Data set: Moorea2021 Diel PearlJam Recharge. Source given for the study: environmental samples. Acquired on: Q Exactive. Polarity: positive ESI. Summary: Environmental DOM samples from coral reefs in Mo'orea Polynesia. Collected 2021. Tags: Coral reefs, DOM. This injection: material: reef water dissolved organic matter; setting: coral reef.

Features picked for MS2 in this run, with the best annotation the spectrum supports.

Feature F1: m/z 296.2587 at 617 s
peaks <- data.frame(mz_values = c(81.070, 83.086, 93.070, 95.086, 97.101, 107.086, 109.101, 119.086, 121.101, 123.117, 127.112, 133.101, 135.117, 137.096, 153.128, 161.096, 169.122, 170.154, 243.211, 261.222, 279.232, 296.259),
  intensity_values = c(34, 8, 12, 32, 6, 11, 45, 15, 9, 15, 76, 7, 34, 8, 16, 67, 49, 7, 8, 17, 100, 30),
  annotation = c("C6H9+", "C6H11+", "C7H9+", "C7H11+", "C7H13+", "C8H11+", "C8H13+", "C9H11+", "C9H13+", "C9H15+", "C8H15O+", "C10H13+", "C10H15+", "C9H13O+", "C10H17O+", "C11H13O+", "C10H17O2+", "C10H20NO+", "C18H27+ (2 H2O + NH3 lost)", "C18H29O+ (H2O + NH3 lost)", "C18H31O2+ (NH3 lost)", "C18H34NO2+ precursor"))
ID: Ion formula C18H34NO2+; adduct and structure open.

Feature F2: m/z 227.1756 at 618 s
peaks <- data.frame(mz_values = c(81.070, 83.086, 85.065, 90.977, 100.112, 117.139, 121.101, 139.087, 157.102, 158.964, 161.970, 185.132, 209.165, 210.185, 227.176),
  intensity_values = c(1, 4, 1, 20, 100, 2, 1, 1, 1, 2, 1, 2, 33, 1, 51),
  annotation = c(NA, "C6H11+", NA, NA, "C6H14N+", NA, NA, NA, NA, NA, NA, NA, "C12H21N2O+ (H2O lost)", NA, "C12H23N2O2+ precursor"))
ID: Ion formula C12H23N2O2+; adduct and structure open.

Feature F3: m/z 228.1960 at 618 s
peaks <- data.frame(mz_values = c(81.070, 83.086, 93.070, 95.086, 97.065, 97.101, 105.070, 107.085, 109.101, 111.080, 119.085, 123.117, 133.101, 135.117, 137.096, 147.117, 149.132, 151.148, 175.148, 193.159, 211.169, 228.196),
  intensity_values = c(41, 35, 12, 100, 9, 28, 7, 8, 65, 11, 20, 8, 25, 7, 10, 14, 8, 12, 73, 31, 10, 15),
  annotation = c("C6H9+", "C6H11+", "C7H9+", "C7H11+", "C6H9O+", "C7H13+", "C8H9+", "C8H11+", "C8H13+", "C7H11O+", "C9H11+", "C9H15+", "C10H13+ (C3H13NO2 lost)", "C10H15+ (C3H11NO2 lost)", NA, "C11H15+ (C2H11NO2 lost)", "C11H17+ (C2H9NO2 lost)", "C11H19+ (C2H7NO2 lost)", "C13H19+ (2 H2O + NH3 lost)", "C13H21O+ (H2O + NH3 lost)", "C13H23O2+ (NH3 lost)", "C13H26NO2+ precursor"))
ID: Ion formula C13H26NO2+; adduct and structure open.

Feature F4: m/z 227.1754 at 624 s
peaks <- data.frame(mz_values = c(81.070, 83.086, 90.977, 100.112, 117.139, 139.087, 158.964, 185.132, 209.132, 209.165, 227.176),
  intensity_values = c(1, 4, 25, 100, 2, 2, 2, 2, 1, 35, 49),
  annotation = c(NA, NA, NA, "C6H14N+", NA, NA, NA, NA, NA, "C12H21N2O+ (H2O lost)", "C12H23N2O2+ precursor"))
ID: Ion formula C12H23N2O2+; adduct and structure open.

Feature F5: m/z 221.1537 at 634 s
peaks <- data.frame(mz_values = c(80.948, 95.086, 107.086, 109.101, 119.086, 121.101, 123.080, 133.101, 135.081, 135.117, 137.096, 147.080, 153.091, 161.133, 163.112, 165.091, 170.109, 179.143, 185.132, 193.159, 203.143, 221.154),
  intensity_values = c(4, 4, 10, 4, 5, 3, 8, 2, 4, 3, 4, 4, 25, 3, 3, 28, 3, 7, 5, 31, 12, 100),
  annotation = c(NA, "C7H11+", "C8H11+", "C8H13+", "C9H11+", "C9H13+", "C8H11O+ (C6H10O lost)", "C10H13+ (C4H8O2 lost)", "C9H11O+ (C5H10O lost)", "C10H15+ (C4H6O2 lost)", "C9H13O+ (C5H8O lost)", "C10H11O+ (C4H10O lost)", "C9H13O2+ (C5H8 lost)", "C12H17+ (C2H4O2 lost)", "C11H15O+ (C3H6O lost)", "C10H13O2+ (C4H8 lost)", NA, "C12H19O+ (C2H2O lost)", "C14H17+ (2 H2O lost)", "C13H21O+ (CO lost)", "C14H19O+ (H2O lost)", "C14H21O2+ precursor"))
ID: Ion formula C14H21O2+; adduct and structure open.

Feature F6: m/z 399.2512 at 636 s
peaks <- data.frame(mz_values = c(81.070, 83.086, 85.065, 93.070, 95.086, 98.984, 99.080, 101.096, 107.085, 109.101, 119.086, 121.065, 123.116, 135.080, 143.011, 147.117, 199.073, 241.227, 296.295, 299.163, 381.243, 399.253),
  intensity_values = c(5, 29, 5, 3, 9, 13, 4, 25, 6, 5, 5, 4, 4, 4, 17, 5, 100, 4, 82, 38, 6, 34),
  annotation = c("C6H9+", "C6H11+", "C5H9O+", NA, "C7H11+", "H4O4P+", NA, "C6H13O+", "C8H11+", "C8H13+", "C9H11+", "C8H9O+", NA, NA, "C2H8O5P+", "C11H15+", "C6H16O5P+", NA, NA, "C12H28O6P+", NA, "C18H40O7P+ precursor"))
ID: [M+H]+ of C18H39O7P: Tri(butoxyethyl)phosphate, CCCCOCCOP(=O)(OCCOCCCC)OCCOCCCC. Class: Organic phosphoric acids and derivatives.
Candidates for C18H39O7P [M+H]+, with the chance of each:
  Tri(butoxyethyl)phosphate, CCCCOCCOP(=O)(OCCOCCCC)OCCOCCCC, p=0.90
  something else, p=0.10

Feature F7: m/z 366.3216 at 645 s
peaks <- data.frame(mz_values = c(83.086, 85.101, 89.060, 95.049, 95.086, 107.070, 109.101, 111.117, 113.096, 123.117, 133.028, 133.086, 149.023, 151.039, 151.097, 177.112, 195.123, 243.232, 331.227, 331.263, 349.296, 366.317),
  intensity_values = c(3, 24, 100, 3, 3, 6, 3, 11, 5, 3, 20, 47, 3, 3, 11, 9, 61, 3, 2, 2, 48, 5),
  annotation = c(NA, "C6H13+", NA, NA, NA, "C4H11O3+", NA, "C8H15+", "C7H13O+", NA, NA, NA, NA, NA, "C6H15O4+", NA, "C8H19O5+", NA, NA, NA, "C19H41O5+ (NH3 lost)", NA))
ID: Likely formula C19H40O5 ([M+NH4]+, ion C19H44NO5+).
Candidates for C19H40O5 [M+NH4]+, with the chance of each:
  2-[2-[2-(2-undecoxyethoxy)ethoxy]ethoxy]ethanol, CCCCCCCCCCCOCCOCCOCCOCCO, p=0.49
  something else, p=0.51

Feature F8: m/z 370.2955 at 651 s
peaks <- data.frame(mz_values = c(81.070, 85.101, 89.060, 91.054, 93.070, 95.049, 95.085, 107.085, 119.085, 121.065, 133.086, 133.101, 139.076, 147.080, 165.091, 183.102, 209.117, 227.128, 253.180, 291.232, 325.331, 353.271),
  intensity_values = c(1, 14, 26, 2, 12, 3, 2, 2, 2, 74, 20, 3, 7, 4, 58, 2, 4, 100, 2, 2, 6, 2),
  annotation = c(NA, "C6H13+", NA, NA, "C7H9+", NA, NA, NA, NA, "C8H9O+", NA, NA, "C8H11O2+", NA, "C10H13O2+", NA, NA, "C12H19O4+", NA, NA, NA, NA))
ID: Likely formula C21H36O4 ([M+NH4]+, ion C21H40NO4+). Class: Phenol ethers.
Candidates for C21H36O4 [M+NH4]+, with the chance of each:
  CCCCCCC(C)(C)c1ccc(OCCOCCOCCO)cc1, p=0.29
  something else, p=0.71

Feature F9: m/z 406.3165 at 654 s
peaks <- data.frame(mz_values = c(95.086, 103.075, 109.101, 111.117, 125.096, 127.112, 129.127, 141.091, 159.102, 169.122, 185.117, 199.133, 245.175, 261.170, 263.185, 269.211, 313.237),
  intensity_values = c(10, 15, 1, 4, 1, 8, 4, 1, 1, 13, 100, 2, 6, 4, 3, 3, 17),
  annotation = c("C7H11+", "C5H11O2+", NA, "C8H15+", NA, "C8H15O+", "C8H17O+", NA, NA, "C10H17O2+", "C10H17O3+", NA, "C13H25O4+", "C13H25O5+", NA, NA, "C18H33O4+ (C3H11NO2 lost)"))
ID: Likely formula C21H40O6 ([M+NH4]+, ion C21H44NO6+).

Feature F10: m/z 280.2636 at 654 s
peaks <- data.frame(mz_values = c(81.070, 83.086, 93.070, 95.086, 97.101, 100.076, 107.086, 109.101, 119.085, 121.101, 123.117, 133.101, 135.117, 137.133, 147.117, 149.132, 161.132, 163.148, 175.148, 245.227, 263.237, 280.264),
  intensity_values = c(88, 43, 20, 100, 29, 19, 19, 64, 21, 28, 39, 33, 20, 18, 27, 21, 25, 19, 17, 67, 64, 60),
  annotation = c("C6H9+", "C6H11+", "C7H9+", "C7H11+", "C7H13+", "C5H10NO+", "C8H11+", "C8H13+", "C9H11+", "C9H13+", "C9H15+", "C10H13+", "C10H15+", "C10H17+", "C11H15+", "C11H17+", NA, "C12H19+", NA, "C18H29+ (H2O + NH3 lost)", "C18H31O+ (NH3 lost)", "C18H34NO+ precursor"))
ID: Ion formula C18H34NO+; adduct and structure open.

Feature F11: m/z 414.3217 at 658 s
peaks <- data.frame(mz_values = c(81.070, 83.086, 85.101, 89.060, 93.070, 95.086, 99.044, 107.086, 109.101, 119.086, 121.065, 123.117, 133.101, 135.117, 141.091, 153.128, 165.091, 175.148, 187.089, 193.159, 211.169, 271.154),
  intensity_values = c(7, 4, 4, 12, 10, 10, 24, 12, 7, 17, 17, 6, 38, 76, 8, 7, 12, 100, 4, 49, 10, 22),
  annotation = c("C6H9+", "C6H11+", "C6H13+", NA, "C7H9+", "C7H11+", "C5H7O2+", "C8H11+", "C8H13+", "C9H11+", "C8H9O+", "C9H15+", "C10H13+", "C10H15+", "C8H13O2+", "C10H17O+", "C10H13O2+", "C13H19+", NA, "C13H21O+", "C13H23O2+", "C14H23O5+"))
ID: Tentative composition C23H44NO5+.

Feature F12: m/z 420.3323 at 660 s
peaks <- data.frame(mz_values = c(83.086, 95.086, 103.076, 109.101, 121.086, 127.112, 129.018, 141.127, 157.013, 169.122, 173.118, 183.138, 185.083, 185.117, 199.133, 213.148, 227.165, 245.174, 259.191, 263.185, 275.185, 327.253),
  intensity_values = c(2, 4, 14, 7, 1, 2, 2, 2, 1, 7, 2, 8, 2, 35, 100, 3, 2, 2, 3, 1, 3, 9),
  annotation = c(NA, NA, "C5H11O2+", "C8H13+", NA, NA, NA, NA, NA, "C10H17O2+", NA, "C11H19O2+", NA, "C10H17O3+", "C11H19O3+", NA, NA, NA, NA, NA, NA, "C19H35O4+ (C3H11NO2 lost)"))
ID: Ion formula C22H46NO6+; adduct and structure open.

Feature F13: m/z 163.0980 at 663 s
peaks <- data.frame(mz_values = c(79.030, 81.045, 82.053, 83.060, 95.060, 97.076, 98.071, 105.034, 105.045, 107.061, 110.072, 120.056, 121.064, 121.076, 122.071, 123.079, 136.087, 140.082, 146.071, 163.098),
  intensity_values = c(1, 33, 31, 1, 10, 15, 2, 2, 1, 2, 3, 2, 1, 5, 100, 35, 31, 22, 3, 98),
  annotation = c(NA, "C4H5N2+ (C4H6N2 lost)", NA, NA, "C5H7N2+ (C3H4N2 lost)", "C5H9N2+ (C3H2N2 lost)", NA, NA, NA, NA, NA, NA, NA, "C7H9N2+ (CH2N2 lost)", "C6H8N3+ (C2H3N lost)", "C6H9N3+•", "C7H10N3+ (HCN lost)", NA, NA, "C8H11N4+ precursor"))
ID: Ion formula C8H11N4+; adduct and structure open.

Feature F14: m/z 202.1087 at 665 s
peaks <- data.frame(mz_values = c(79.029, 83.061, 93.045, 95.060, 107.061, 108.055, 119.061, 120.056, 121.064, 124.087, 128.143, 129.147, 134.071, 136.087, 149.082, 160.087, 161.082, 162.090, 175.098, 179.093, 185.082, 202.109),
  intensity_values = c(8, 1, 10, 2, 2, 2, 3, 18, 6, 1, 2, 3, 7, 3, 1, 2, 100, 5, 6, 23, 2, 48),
  annotation = c("C4H3N2+", NA, "C5H5N2+", NA, NA, NA, NA, "C6H6N3+ (C4H6N2 lost)", NA, NA, NA, NA, "C7H8N3+ (C3H4N2 lost)", NA, NA, NA, "C8H9N4+ (C2H3N lost)", NA, "C9H11N4+ (HCN lost)", NA, NA, "C10H12N5+ precursor"))
ID: Ion formula C10H12N5+; adduct and structure open.

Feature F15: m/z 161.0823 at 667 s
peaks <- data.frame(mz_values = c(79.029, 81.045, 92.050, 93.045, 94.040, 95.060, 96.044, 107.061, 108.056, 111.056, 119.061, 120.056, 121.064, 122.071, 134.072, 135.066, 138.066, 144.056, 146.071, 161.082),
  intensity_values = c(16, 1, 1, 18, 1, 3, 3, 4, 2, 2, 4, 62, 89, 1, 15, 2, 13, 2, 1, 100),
  annotation = c("C4H3N2+ (C4H6N2 lost)", NA, NA, "C5H5N2+ (C3H4N2 lost)", NA, NA, NA, "C6H7N2+ (C2H2N2 lost)", NA, NA, "C7H7N2+ (CH2N2 lost)", "C6H6N3+ (C2H3N lost)", "C6H7N3+•", NA, "C7H8N3+ (HCN lost)", NA, NA, NA, NA, "C8H9N4+ precursor"))
ID: Ion formula C8H9N4+; adduct and structure open.

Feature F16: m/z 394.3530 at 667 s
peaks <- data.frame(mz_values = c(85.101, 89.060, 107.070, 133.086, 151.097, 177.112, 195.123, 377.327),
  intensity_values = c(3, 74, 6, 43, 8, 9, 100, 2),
  annotation = c(NA, NA, "C4H11O3+", NA, "C6H15O4+", NA, "C8H19O5+", NA))
ID: Likely formula C21H44O5 ([M+NH4]+, ion C21H48NO5+).
Candidates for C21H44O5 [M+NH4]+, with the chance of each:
  2-[2-[2-(2-tridecoxyethoxy)ethoxy]ethoxy]ethanol, CCCCCCCCCCCCCOCCOCCOCCOCCO, p=0.13
  2-[2-[2-(2-tridecan-7-yloxyethoxy)ethoxy]ethoxy]ethanol, CCCCCCC(CCCCCC)OCCOCCOCCOCCO, p=0.06
  CCCCCCCCCCCC(C)OCCOCCOCCOCCO (in silico), p=0.04
  something else, p=0.77

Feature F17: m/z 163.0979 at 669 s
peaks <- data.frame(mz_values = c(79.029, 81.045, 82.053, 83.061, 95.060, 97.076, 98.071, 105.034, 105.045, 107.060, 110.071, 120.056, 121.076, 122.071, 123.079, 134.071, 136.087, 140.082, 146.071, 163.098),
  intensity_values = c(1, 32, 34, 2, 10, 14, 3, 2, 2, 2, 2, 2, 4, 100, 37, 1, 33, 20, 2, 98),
  annotation = c(NA, "C4H5N2+ (C4H6N2 lost)", NA, NA, "C5H7N2+ (C3H4N2 lost)", "C5H9N2+ (C3H2N2 lost)", NA, NA, NA, NA, NA, NA, "C7H9N2+ (CH2N2 lost)", "C6H8N3+ (C2H3N lost)", "C6H9N3+•", NA, "C7H10N3+ (HCN lost)", NA, NA, "C8H11N4+ precursor"))
ID: Ion formula C8H11N4+; adduct and structure open.

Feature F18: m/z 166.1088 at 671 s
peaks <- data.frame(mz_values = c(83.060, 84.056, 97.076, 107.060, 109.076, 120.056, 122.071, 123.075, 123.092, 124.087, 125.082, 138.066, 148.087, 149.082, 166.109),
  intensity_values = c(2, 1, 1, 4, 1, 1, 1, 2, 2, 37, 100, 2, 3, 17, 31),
  annotation = c(NA, NA, NA, NA, NA, NA, NA, NA, NA, "C6H10N3+ (CH2N2 lost)", "C5H9N4+ (C2H3N lost)", NA, NA, "C7H9N4+ (NH3 lost)", "C7H12N5+ precursor"))
ID: Ion formula C7H12N5+; adduct and structure open.

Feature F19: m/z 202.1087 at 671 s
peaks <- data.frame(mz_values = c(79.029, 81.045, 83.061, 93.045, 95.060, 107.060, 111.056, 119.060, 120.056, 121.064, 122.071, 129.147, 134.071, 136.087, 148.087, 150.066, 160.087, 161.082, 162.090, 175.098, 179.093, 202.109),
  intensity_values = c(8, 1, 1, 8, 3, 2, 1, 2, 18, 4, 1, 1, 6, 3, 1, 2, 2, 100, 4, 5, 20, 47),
  annotation = c("C4H3N2+", NA, NA, "C5H5N2+", NA, NA, NA, NA, "C6H6N3+ (C4H6N2 lost)", NA, NA, NA, "C7H8N3+ (C3H4N2 lost)", NA, NA, NA, NA, "C8H9N4+ (C2H3N lost)", NA, "C9H11N4+ (HCN lost)", NA, "C10H12N5+ precursor"))
ID: Ion formula C10H12N5+; adduct and structure open.

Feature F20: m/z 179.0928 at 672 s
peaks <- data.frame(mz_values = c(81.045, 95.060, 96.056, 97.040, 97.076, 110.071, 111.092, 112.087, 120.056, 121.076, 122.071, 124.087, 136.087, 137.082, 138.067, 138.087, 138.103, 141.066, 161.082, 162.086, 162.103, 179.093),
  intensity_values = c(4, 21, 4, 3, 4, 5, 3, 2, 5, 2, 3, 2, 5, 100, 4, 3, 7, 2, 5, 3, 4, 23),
  annotation = c(NA, "C5H7N2+ (C3H4N2O lost)", NA, NA, "C5H9N2+ (C3H2N2O lost)", "C5H8N3+ (C3H3NO lost)", NA, NA, "C6H6N3+ (C2H5NO lost)", NA, NA, NA, "C7H10N3+ (HNCO lost)", "C6H9N4+ (C2H2O lost)", NA, NA, NA, NA, "C8H9N4+ (H2O lost)", NA, NA, "C8H11N4O+ precursor"))
ID: Ion formula C8H11N4O+; adduct and structure open.

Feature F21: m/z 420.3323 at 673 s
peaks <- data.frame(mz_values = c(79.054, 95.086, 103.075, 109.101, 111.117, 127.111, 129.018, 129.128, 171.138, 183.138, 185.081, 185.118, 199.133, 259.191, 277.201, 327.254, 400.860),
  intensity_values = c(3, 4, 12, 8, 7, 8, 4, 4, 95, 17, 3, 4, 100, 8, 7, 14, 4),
  annotation = c(NA, "C7H11+", "C5H11O2+", "C8H13+", "C8H15+", "C8H15O+", NA, "C8H17O+", "C10H19O2+", "C11H19O2+", NA, NA, "C11H19O3+", "C14H27O4+", "C14H29O5+", "C19H35O4+ (C3H11NO2 lost)", NA))
ID: Likely formula C22H42O6 ([M+NH4]+, ion C22H46NO6+).

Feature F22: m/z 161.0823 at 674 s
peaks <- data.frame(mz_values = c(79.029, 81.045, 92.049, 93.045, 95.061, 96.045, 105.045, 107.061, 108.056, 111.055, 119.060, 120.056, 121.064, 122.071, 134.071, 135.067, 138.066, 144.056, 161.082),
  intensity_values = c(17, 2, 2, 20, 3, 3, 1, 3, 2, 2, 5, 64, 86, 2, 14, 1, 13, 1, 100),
  annotation = c("C4H3N2+ (C4H6N2 lost)", NA, NA, "C5H5N2+ (C3H4N2 lost)", "C5H7N2+ (C3H2N2 lost)", NA, NA, NA, NA, NA, "C7H7N2+ (CH2N2 lost)", "C6H6N3+ (C2H3N lost)", "C6H7N3+•", NA, "C7H8N3+ (HCN lost)", NA, NA, NA, "C8H9N4+ precursor"))
ID: Ion formula C8H9N4+; adduct and structure open.

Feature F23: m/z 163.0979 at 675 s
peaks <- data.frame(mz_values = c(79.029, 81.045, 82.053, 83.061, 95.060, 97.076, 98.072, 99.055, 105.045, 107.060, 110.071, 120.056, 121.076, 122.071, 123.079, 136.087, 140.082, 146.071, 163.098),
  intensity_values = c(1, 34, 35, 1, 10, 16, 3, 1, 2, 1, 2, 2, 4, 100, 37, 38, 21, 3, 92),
  annotation = c(NA, "C4H5N2+ (C4H6N2 lost)", NA, NA, "C5H7N2+ (C3H4N2 lost)", "C5H9N2+ (C3H2N2 lost)", NA, NA, NA, NA, NA, NA, "C7H9N2+ (CH2N2 lost)", "C6H8N3+ (C2H3N lost)", "C6H9N3+•", "C7H10N3+ (HCN lost)", NA, NA, "C8H11N4+ precursor"))
ID: Ion formula C8H11N4+; adduct and structure open.

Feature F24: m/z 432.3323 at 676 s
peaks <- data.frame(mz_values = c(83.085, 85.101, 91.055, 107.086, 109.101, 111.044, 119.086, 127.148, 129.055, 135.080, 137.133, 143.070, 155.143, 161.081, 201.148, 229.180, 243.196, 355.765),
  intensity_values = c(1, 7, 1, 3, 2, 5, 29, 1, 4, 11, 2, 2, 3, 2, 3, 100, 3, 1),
  annotation = c(NA, "C6H13+", NA, NA, NA, "C6H7O2+", "C9H11+", NA, NA, "C9H11O+", NA, NA, NA, NA, NA, "C13H25O3+", NA, NA))
ID: Ion formula C23H46NO6+; adduct and structure open.

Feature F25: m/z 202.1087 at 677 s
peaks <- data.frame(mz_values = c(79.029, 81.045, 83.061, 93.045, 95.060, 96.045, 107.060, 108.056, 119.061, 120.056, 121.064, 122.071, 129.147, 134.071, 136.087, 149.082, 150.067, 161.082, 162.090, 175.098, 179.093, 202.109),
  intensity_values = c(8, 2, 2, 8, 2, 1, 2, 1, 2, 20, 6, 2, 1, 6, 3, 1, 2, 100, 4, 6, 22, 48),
  annotation = c("C4H3N2+", NA, NA, "C5H5N2+", NA, NA, NA, NA, NA, "C6H6N3+ (C4H6N2 lost)", NA, NA, NA, "C7H8N3+ (C3H4N2 lost)", NA, NA, NA, "C8H9N4+ (C2H3N lost)", NA, "C9H11N4+ (HCN lost)", NA, "C10H12N5+ precursor"))
ID: Ion formula C10H12N5+; adduct and structure open.
